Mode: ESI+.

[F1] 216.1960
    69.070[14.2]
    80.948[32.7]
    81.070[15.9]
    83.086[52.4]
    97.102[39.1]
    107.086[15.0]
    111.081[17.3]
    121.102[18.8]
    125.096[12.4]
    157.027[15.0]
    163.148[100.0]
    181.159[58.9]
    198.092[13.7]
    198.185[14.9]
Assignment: Composition C12H26NO2+; not identified further. Estimated probability 1.00. RT 343 s.
Candidates for C12H25NO2 [M+H]+, with the chance of each: 12-hydroxydodecanamide, NC(=O)CCCCCCCCCCCO (15%); 3-hydroxydodecanamide, CCCCCCCCCC(O)CC(N)=O (7%); something else (78%)
Assigned peaks: 198.185 = C12H24NO+ (H2O lost); 181.159 = C12H21O+ (H2O + NH3 lost); 163.148 = C12H19+ (2 H2O + NH3 lost); 121.102 = C9H13+ (C3H13NO2 lost); 111.081 = C7H11O+ (C5H15NO lost); 107.086 = C8H11+ (C4H15NO2 lost); 97.102 = C7H13+ (C5H13NO2 lost); 83.086 = C6H11+ (C6H15NO2 lost); 81.070 = C6H9+ (C6H17NO2 lost); 69.070 = C5H9+ (C7H17NO2 lost)

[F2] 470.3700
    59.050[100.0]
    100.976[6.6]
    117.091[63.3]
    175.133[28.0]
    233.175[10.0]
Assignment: C23H52NO8+; most likely C23H48O8 as [M+NH4]+. No structure assigned. Estimated probability 0.97. RT 345 s.
Candidates for C23H48O8 [M+NH4]+, with the chance of each: CCOCC(C)OCC(C)OCC(C)OCC(C)OCC(C)OCC(C)OCC(C)O (19%); CCOC(C)COC(C)COC(C)COC(C)COC(C)COC(C)COC(C)CO (18%); something else (63%)
Assigned peaks: 233.175 = C12H25O4+; 175.133 = C9H19O3+; 117.091 = C6H13O2+; 59.050 = C3H7O+

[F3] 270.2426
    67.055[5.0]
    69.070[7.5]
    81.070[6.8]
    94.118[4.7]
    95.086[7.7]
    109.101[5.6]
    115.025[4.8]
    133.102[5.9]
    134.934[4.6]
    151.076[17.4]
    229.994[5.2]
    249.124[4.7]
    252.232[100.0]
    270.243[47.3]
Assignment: Composition C16H32NO2+; not identified further. Estimated probability 0.98. RT 354 s.
Assigned peaks: 270.243 = C16H32NO2+ precursor; 252.232 = C16H30NO+ (H2O lost); 133.102 = C10H13+ (C6H19NO2 lost); 109.101 = C8H13+ (C8H19NO2 lost); 95.086 = C7H11+ (C9H21NO2 lost); 81.070 = C6H9+ (C10H23NO2 lost); 69.070 = C5H9+; 67.055 = C5H7+

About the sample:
Instrument: Q-Exactive plus
Study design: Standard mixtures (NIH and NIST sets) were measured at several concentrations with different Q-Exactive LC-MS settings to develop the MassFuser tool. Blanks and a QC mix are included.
Run type: blank
Dataset: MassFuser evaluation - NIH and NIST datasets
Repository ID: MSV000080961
